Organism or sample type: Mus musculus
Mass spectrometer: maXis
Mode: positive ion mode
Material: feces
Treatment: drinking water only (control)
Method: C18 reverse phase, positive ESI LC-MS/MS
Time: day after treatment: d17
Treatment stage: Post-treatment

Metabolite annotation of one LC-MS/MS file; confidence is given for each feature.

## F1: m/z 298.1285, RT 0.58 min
>30%: 120.080 [C8H10N+],132.081 [C9H10N+],144.080 [C10H10N+],234.112 [C13H16NO3+ loss of CH2O2 + H2O] | 5-30%: 103.053 [C8H7+],105.070 [C8H9+],130.065 [C9H8N+],131.057,156.082 [C11H10N+],198.092 [C13H12NO+],216.102 [C13H14NO2+ loss of CH6O4],235.115,262.108 [C14H16NO4+ loss of 2 H2O],280.117 [C14H18NO5+ loss of H2O]
Which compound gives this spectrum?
C14H20NO6+; most likely C14H19NO6 as [M+H]+. No structure assigned. Likely class: Carboxylic acids and derivatives.
Chance of each structure for C14H19NO6 [M+H]+: O=C(O)C(Cc1ccccc1)NCC1(O)OCC(O)C1O: 0.28; O=CC(NC(Cc1ccccc1)C(=O)O)C(O)C(O)CO (in silico): 0.05; O=C(O)C(Cc1ccccc1)N=CC(O)C(O)C(O)CO (in silico): 0.03; other: 0.64

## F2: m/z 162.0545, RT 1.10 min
>30%: 89.037 [C7H5+ loss of C2H3NO2],116.050 [C8H6N+ loss of CH2O2],144.044 [C9H6NO+ loss of H2O],145.046,162.055 [C9H8NO2+ (precursor)] | 5-30%: 83.973,84.943,90.042,91.049,104.023,108.057,117.031,144.087,160.096
What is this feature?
C9H8NO2+; most likely C9H7NO2 as [M+H]+. No structure assigned.
Chance of each structure for C9H7NO2 [M+H]+: 2,8-Quinolinediol, O=c1ccc2cccc(O)c2[nH]1: 0.10; quinoline-2,6-diol, Oc1ccc2nc(O)ccc2c1: 0.05; other: 0.85

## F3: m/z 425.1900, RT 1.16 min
>30%: 214.106 [C10H16NO4+],389.169 [C20H25N2O6+ loss of 2 H2O] | 5-30%: 120.079,136.075 [C8H10NO+],152.071 [C8H10NO2+],178.085 [C10H12NO2+],196.097 [C10H14NO3+],197.100,232.117 [C10H18NO5+],244.099,263.136,275.137 [C15H19N2O3+],292.115,390.173
Identity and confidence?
C20H29N2O8+; most likely C20H28N2O8 as [M+H]+. No structure assigned. Likely class: Carboxylic acids and derivatives.
Chance of each structure for C20H28N2O8 [M+H]+: O=C(O)C(Cc1ccccc1)NC(=O)C1CCCN1CC(=O)C(O)C(O)C(O)CO (in silico): 0.18; O=C(O)C(Cc1ccccc1)NC(=O)C1CCCN1CC1(O)OC(CO)C(O)C1O (in silico): 0.06; other: 0.76

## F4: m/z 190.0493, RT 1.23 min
>30%: 116.049 [C8H6N+ loss of C2H2O3],144.046,162.054 [C9H8NO2+ loss of CO] | 5-30%: 89.038 [C7H5+],89.055,92.048 [C6H6N+ loss of C4H2O3],115.053,129.069,133.067,134.066,145.046,163.057,163.126,190.053
Annotation?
C10H8NO3+; most likely C10H7NO3 as [M+H]+. No structure assigned.
Chance of each structure for C10H7NO3 [M+H]+: 8-hydroxy-2-quinolinecarboxylic acid, O=C(O)c1ccc2cccc(O)c2n1: 0.09; Kynurenic acid, O=C(O)c1cc(=O)c2ccccc2[nH]1: 0.06; other: 0.85

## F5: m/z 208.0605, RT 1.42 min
>30%: 116.048 [C8H6N+ loss of C2H4O4],144.044 [C9H6NO+ loss of CH2O2 + H2O],162.055 [C9H8NO2+ loss of CH2O2] | 5-30%: 107.050 [C7H7O+],117.034 [C8H5O+ loss of C2H5NO3],117.051,132.043 [C8H6NO+ loss of C2H4O3],134.060 [C8H8NO+ loss of C2H2O3],145.047,163.057,178.049 [C9H8NO3+ loss of CH2O] | <5%: 89.039 [C7H5+],106.066 [C7H8N+],164.063
Which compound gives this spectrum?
C10H10NO4+; most likely C10H9NO4 as [M+H]+. No structure assigned.
Chance of each structure for C10H9NO4 [M+H]+: 2-(7-hydroxy-2-oxo-1,3-dihydroindol-3-yl)acetic acid, O=C(O)CC1C(=O)Nc2c(O)cccc21: 0.14; 2-(6-hydroxy-2-oxo-1,3-dihydroindol-3-yl)acetic acid, O=C(O)CC1C(=O)Nc2cc(O)ccc21: 0.05; 2-(5-hydroxy-2-oxo-1,3-dihydroindol-3-yl)acetic acid, O=C(O)CC1C(=O)Nc2ccc(O)cc21 (in silico): 0.03; other: 0.78

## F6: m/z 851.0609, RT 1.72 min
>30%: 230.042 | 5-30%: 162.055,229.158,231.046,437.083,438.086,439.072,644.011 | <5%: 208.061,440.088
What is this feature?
No annotation.

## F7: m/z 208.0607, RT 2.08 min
>30%: 116.049 [C8H6N+ loss of C2H4O4],144.045 [C9H6NO+ loss of CH2O2 + H2O],162.056 [C9H8NO2+ loss of CH2O2] | 5-30%: 89.037,92.049 [C6H6N+],107.049 [C7H7O+],115.053,117.035,117.051,134.060 [C8H8NO+ loss of C2H2O3],144.078,145.048,148.038 [C8H6NO2+ loss of C2H4O2],163.059
Which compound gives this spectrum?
C10H10NO4+; most likely C10H9NO4 as [M+H]+. No structure assigned. Likely class: Indoles and derivatives.
Chance of each structure for C10H9NO4 [M+H]+: 2-(7-hydroxy-2-oxo-1,3-dihydroindol-3-yl)acetic acid, O=C(O)CC1C(=O)Nc2c(O)cccc21: 0.14; 2-(6-hydroxy-2-oxo-1,3-dihydroindol-3-yl)acetic acid, O=C(O)CC1C(=O)Nc2cc(O)ccc21: 0.05; 2-(5-hydroxy-2-oxo-1,3-dihydroindol-3-yl)acetic acid, O=C(O)CC1C(=O)Nc2ccc(O)cc21 (in silico): 0.03; other: 0.78

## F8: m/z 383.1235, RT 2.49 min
>30%: 146.060 [C9H8NO+],192.066 [C10H10NO3+] | 5-30%: 147.064,193.068
Annotation?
Ion formula C20H19N2O6+; adduct and structure open.
Chance of each structure for C10H9NO3 [2M+H]+: 5-hydroxyindole-3-acetic acid, O=C(O)Cc1c[nH]c2ccc(O)cc12: 0.30; (2-oxo-2,3-dihydro-1H-indol-3-yl)acetic acid, O=C(O)CC1C(O)=Nc2ccccc21: 0.12; other: 0.58

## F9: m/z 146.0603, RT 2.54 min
>30%: 128.049 [C9H6N+ loss of H2O] | 5-30%: 77.039 [C6H5+ loss of C3H3NO],91.053 [C7H7+ loss of C2HNO],101.038 [C8H5+ loss of CH3NO],102.047,117.057,118.062,127.043,129.050,133.049,146.061 [C9H8NO+ (precursor)] | <5%: 102.031,103.054 [C8H7+ loss of HNCO]
Identity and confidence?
Ion formula C9H8NO+; adduct and structure open. Likely class: Isoquinolines and derivatives.

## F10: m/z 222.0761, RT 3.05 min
>30%: 116.048 [C8H6N+],144.045 [C9H6NO+ loss of C2H6O3],162.055 [C9H8NO2+ loss of C2H4O2] | 5-30%: 89.038 [C7H5+],91.056,105.067,118.078,119.083,124.077 [C7H10NO+ loss of C4H2O3],134.060 [C8H8NO+ loss of C3H4O3],148.039 [C8H6NO2+ loss of C3H6O2],163.057 | <5%: 106.067,134.000
What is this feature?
C11H12NO4+; most likely C11H11NO4 as [M+H]+. No structure assigned. Likely class: Indoles and derivatives.
Chance of each structure for C11H11NO4 [M+H]+: 3,5-dihydroxy-3-(2-oxopropyl)-1H-indol-2-one, CC(=O)CC1(O)C(=O)Nc2ccc(O)cc21: 0.22; Methyl 5-hydroxyoxindole-3-acetate, COC(=O)CC1C(=O)Nc2ccc(O)cc21: 0.16; (7-hydroxy-2-oxo-3,4-dihydro-1H-quinolin-3-yl) acetate, CC(=O)OC1Cc2ccc(O)cc2NC1=O: 0.03; other: 0.59

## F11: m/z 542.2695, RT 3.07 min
>30%: 187.143 [C9H19N2O2+],200.092 [C9H14NO4+],218.102 [C9H16NO5+],265.153 [C14H21N2O3+],279.169 [C15H23N2O3+],295.164 [C15H23N2O4+],313.175 [C15H25N2O5+] | 5-30%: 166.085 [C9H12NO2+],184.061 [C8H10NO4+],215.138 [C10H19N2O3+],221.129 [C12H17N2O2+],251.139 [C13H19N2O3+],269.147 [C13H21N2O4+],331.185 [C15H27N2O6+]
What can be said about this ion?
C25H40N3O10+; most likely C25H39N3O10 as [M+H]+. No structure assigned. Likely class: Carboxylic acids and derivatives.
Chance of each structure for C25H39N3O10 [M+H]+: CC(C)CC(NC(=O)C(NCC(=O)C(O)C(O)C(O)CO)C(C)O)C(=O)NC(Cc1ccccc1)C(=O)O (in silico): 0.18; CCC(C)C(NC(=O)C(NCC(=O)C(O)C(O)C(O)CO)C(C)O)C(=O)NC(Cc1ccccc1)C(=O)O (in silico): 0.03; other: 0.79

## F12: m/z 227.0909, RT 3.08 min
>30%: 167.070 [C9H11O3+ loss of C2H4O2] | 5-30%: 91.053 [C7H7+],105.069 [C8H9+],106.040,109.064 [C7H9O+],109.100 [C8H13+],121.063,121.099,123.042,124.052,133.100,137.024 [C7H5O3+ loss of C4H10O2],152.044,168.074
What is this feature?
Ion formula C11H15O5+; adduct and structure open.

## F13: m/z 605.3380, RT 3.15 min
>30%: 218.102 [C9H16NO5+],229.153 [C11H21N2O3+],249.121 [C13H17N2O3+],251.138 [C13H19N2O3+],265.155 [C14H21N2O3+],279.133 [C14H19N2O4+],293.148 [C15H21N2O4+],295.164 [C15H23N2O4+],297.145 [C14H21N2O5+],313.175 [C15H25N2O5+],323.160 [C16H23N2O5+],331.186 [C15H27N2O6+],341.170 [C16H25N2O6+],406.233
Which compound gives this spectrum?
C27H49N4O11+; most likely C27H48N4O11 as [M+H]+. No structure assigned. Likely class: Carboxylic acids and derivatives.

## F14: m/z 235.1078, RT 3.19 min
>30%: 118.063,145.077,147.091 [C9H11N2+ loss of C3H4O3],173.071 [C10H9N2O+ loss of C2H6O2],191.081 [C10H11N2O2+ loss of C2H4O] | 5-30%: 91.053 [C7H7+],110.071,116.047,132.068,135.088,161.106 [C10H13N2+ loss of C2H2O3],174.078,189.101 [C11H13N2O+ loss of CH2O2],217.097 [C12H13N2O2+ loss of H2O]
Which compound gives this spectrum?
C12H15N2O3+; most likely C12H14N2O3 as [M+H]+. No structure assigned.

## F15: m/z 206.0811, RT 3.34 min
>30%: 103.054 [C8H7+],131.048 [C9H7O+ loss of C2H5NO2] | 5-30%: 104.058,132.053 | <5%: 105.066
Best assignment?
Ion formula C11H12NO3+; adduct and structure open.

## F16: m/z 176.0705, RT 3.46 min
>30%: 128.051,130.065 [C9H8N+ loss of CH2O2] | 5-30%: 79.056,88.049,91.052,92.899,97.971,103.055 [C8H7+ loss of C2H3NO2],105.067,123.023,129.055,131.068,131.089,138.951
Identity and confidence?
C10H10NO2+; most likely C10H9NO2 as [M+H]+. No structure assigned.

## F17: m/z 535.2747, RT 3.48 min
>30%: 116.070 [C5H10NO2+],120.080 [C8H10N+],132.065 [C5H10NO3+],225.160 [C12H21N2O2+],245.149 [C11H21N2O4+],253.155 [C13H21N2O3+],263.139 [C14H19N2O3+] | 5-30%: 86.096 [C5H12N+],112.075 [C6H10NO+],130.086 [C6H12NO2+],243.169 [C12H23N2O3+],246.154,264.141,273.144 [C12H21N2O5+]
What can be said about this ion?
C26H39N4O8+; most likely C26H38N4O8 as [M+H]+. No structure assigned. Likely class: Polypeptides.

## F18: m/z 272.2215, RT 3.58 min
>30%: 222.185 [C14H24NO+ loss of CH6O2],254.211 [C15H28NO2+ loss of H2O],272.222 [C15H30NO3+ (precursor)] | 5-30%: 98.096 [C6H12N+],105.069 [C8H9+],107.048 [C7H7O+],107.085 [C8H11+],109.101 [C8H13+],119.088,146.061,168.081,175.076,196.158,255.215
Which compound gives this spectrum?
C15H30NO3+; most likely C15H29NO3 as [M+H]+. No structure assigned.

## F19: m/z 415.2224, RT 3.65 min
>30%: 107.049 [C7H7O+],137.060 [C8H9O2+],220.133 [C13H18NO2+],237.160 [C13H21N2O2+],250.143 [C14H20NO3+],267.170 [C14H23N2O3+] | 5-30%: 138.063,149.059 [C9H9O2+],159.091 [C10H11N2+],179.070 [C10H11O3+],221.134,251.146,413.249,415.224 [C23H31N2O5+ (precursor)]
Annotation?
C23H31N2O5+; most likely C23H30N2O5 as [M+H]+. No structure assigned. Likely class: Phenols.
Chance of each structure for C23H30N2O5 [M+H]+: COc1cc(CCC(=O)NCCCCNC(=O)CCc2ccc(O)cc2)ccc1O (in silico): 0.20; other: 0.80

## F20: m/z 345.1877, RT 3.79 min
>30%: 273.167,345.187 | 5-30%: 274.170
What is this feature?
C15H30NaO7+; most likely C15H30O7 as [M+Na]+. No structure assigned.
Chance of each structure for C15H30O7 [M+Na]+: CC(O)COC(C)COC(C)COC(C)COCCC(=O)O: 0.22; CC(O)COC(C)COC(C)COC(C)COC(C)C(=O)O (in silico): 0.12; CCCCOCCOCCOCCOCCOCCC(=O)O: 0.07; other: 0.59

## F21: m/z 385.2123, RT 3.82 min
>30%: 149.060 [C9H9O2+],220.133 [C13H18NO2+],237.159 [C13H21N2O2+] | 5-30%: 121.064 [C8H9O+],221.136 | <5%: 107.048 [C7H7O+],238.163
Annotation?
Ion formula C22H29N2O4+; adduct and structure open.

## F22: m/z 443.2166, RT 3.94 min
>30%: 145.028 [C9H5O2+],177.054 [C10H9O3+] | 5-30%: 117.033 [C8H5O+],137.058 [C8H9O2+],145.101 [C11H13+],146.030,149.060 [C9H9O2+],178.058,250.144 [C14H20NO3+],267.169 [C14H23N2O3+],441.240 | <5%: 233.080 [C13H13O4+]
What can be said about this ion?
Ion formula C24H31N2O6+; adduct and structure open. Likely class: Cinnamic acids and derivatives.

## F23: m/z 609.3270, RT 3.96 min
>30%: 299.144 [C22H19O+],359.159 [C19H23N2O5+],360.161,466.232 [C26H32N3O5+],467.235 [C30H31N2O3+],468.246 [C26H34N3O5+],485.246 [C30H33N2O4+],591.318 [C33H43N4O6+ loss of H2O] | 5-30%: 120.081 [C8H10N+],301.146,343.165 [C19H23N2O4+],344.171 [C16H26NO7+],469.249,592.311
Annotation?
C33H45N4O7+; most likely C33H44N4O7 as [M+H]+. No structure assigned. Likely class: Tetrapyrroles and derivatives.

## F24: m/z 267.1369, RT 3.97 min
>30%: 107.049 [C7H7O+],133.065 [C9H9O+],147.079 [C10H11O+] | 5-30%: 91.055 [C7H7+],103.051,105.070 [C8H9+],108.052,121.063,129.067,131.086 [C10H11+],145.065 [C10H9O+],159.082,160.088,205.051
Annotation?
Ion formula C18H19O2+; adduct and structure open.

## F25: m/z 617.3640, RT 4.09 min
>30%: 197.127,214.155 [C10H20N3O2+],242.149 [C11H20N3O3+],263.139 [C14H19N2O3+],540.009 | 5-30%: 196.143 [C10H18N3O+],215.157,224.139 [C11H18N3O2+],225.123 [C11H17N2O3+],264.142,337.222,355.233 [C17H31N4O4+],475.996,477.986
Annotation?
C31H49N6O7+; most likely C31H48N6O7 as [M+H]+. No structure assigned. Likely class: Polypeptides.

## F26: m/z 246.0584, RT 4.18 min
>30%: 228.048 [C13H10NOS+ loss of H2O] | 5-30%: 105.069 [C8H9+],154.066,160.076 [C10H10NO+ loss of C3H2OS],166.065 [C12H8N+ loss of CH4O2S],167.072,176.051 [C10H10NS+ loss of C3H2O2],182.061 [C12H8NO+ loss of CH4OS],184.077 [C12H10NO+ loss of CH2OS],194.060 [C13H8NO+ loss of H4OS],200.052 [C12H10NS+ loss of CH2O2],204.047 [C11H10NOS+ loss of C2H2O],212.069 [C13H10NO2+ loss of H2S],229.049
What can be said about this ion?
C13H12NO2S+; most likely C13H11NO2S as [M+H]+. No structure assigned.

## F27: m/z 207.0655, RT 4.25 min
>30%: 89.038 [C7H5+],117.033 [C8H5O+ loss of C3H6O3],134.036,145.028 [C9H5O2+ loss of C2H6O2],149.060 [C9H9O2+ loss of C2H2O2] | 5-30%: 91.054 [C7H7+],105.033 [C7H5O+],106.040,119.047,133.028,135.043 [C8H7O2+ loss of C3H4O2],147.046,162.031,177.054 [C10H9O3+ loss of CH2O]
Which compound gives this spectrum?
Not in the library, but it fragments like IsoFerulic acid (COc1ccc(C=CC(=O)O)cc1O) offset by +12.0000 = +C. Likely C11H10O4, observed as [M+H]+.

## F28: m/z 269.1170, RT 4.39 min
>30%: 107.048 [C7H7O+],175.076 [C11H11O2+ loss of C6H6O] | 5-30%: 105.070 [C8H9+],119.085 [C9H11+],133.065 [C9H9O+],147.046,147.079 [C10H11O+],159.077,163.069,165.070 [C13H9+],166.080,176.077,197.055,226.161
What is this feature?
Ion formula C17H17O3+; adduct and structure open.
Chance of each structure for C17H18O4 [M+H-H2O]+: Diphenolic acid, CC(CCC(=O)O)(c1ccc(O)cc1)c1ccc(O)cc1: 0.12; other: 0.88

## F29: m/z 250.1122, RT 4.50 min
>30%: 134.046 [C5H4N5+],182.049 [C6H8N5S+ loss of C5H8] | 5-30%: 107.037,150.000,152.059,165.023 [C6H5N4S+ loss of C5H11N],167.026,183.052,184.046,194.049 [C7H8N5S+ loss of C4H8] | <5%: 135.050
Annotation?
C11H16N5S+; most likely C11H15N5S as [M+H]+. No structure assigned.
Chance of each structure for C11H15N5S [M+H]+: N-(3-methylbut-2-enyl)-2-methylsulfanyl-7H-purin-6-amine, CSc1nc(NCC=C(C)C)c2[nH]cnc2n1: 0.34; other: 0.66

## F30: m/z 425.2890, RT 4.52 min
>30%: 159.117 [C12H15+],227.178 [C17H23+],353.247 [C24H33O2+ loss of H8O4],371.257 [C24H35O3+ loss of 3 H2O] | 5-30%: 121.101 [C9H13+],131.087,133.101 [C10H13+],145.102,147.117 [C11H15+],173.134,225.163 [C17H21+],228.183,354.253,372.258
Which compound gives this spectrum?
C24H41O6+; most likely C24H40O6 as [M+H]+. No structure assigned. Likely class: Steroids and steroid derivatives.
Chance of each structure for C24H40O6 [M+H]+: CC(CCC(=O)O)C1CCC2C3C(O)C(O)C4CC(O)CCC4(C)C3CC(O)C12C: 0.17; CC(CCC(=O)O)C1(O)CCC2C3C(O)CC4CC(O)CCC4(C)C3CC(O)C21C: 0.12; CC(CCC(=O)O)C1C(O)CC2C3C(O)CC4CC(O)CCC4(C)C3CC(O)C21C: 0.08; 1beta-Hydroxycholic acid, CC(CCC(=O)O)C1CCC2C3C(O)CC4CC(O)CC(O)C4(C)C3CC(O)C12C: 0.08; other: 0.55

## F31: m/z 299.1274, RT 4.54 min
>30%: 107.048 [C7H7O+],128.071,133.064 [C9H9O+],142.085 | 5-30%: 91.056,100.075,103.054 [C8H7+],105.071 [C8H9+],117.070 [C9H9+],144.055,145.064 [C10H9O+],188.092,247.069,254.211
What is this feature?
Ion formula C18H19O4+; adduct and structure open.
Chance of each structure for C18H18O4 [M+H]+: Enterolactone, O=C1OCC(Cc2cccc(O)c2)C1Cc1cccc(O)c1: 0.10; 3,4-bis[(4-hydroxyphenyl)methyl]oxolan-2-one, O=C1OCC(Cc2ccc(O)cc2)C1Cc1ccc(O)cc1: 0.06; other: 0.84

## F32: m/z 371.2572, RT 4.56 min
>30%: 95.086 [C7H11+],107.086 [C8H11+],121.100 [C9H13+],131.083,133.100 [C10H13+],137.094,145.100 [C11H13+],159.118 [C12H15+],173.133 [C13H17+],199.147 [C15H19+],213.163 [C16H21+],259.169 [C17H23O2+],353.247 [C24H33O2+ loss of H2O],371.255 [C24H35O3+ (precursor)]
What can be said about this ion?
Ion formula C24H35O3+; adduct and structure open. Possibly formed in the source. Co-elutes with F30, which gives this ion as a fragment: possibly formed in the source.

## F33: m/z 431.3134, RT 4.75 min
>30%: 145.101 [C11H13+],159.116 [C12H15+],213.164 [C16H21+],227.178 [C17H23+],413.304 [C27H41O3+ loss of H2O],414.306 | 5-30%: 105.069 [C8H9+],133.100 [C10H13+],146.025,161.133 [C12H17+],171.116 [C13H15+],185.131 [C14H17+],199.147 [C15H19+],255.209 [C19H27+]
Which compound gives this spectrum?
Ion formula C27H43O4+; adduct and structure open. Likely class: Steroids and steroid derivatives.
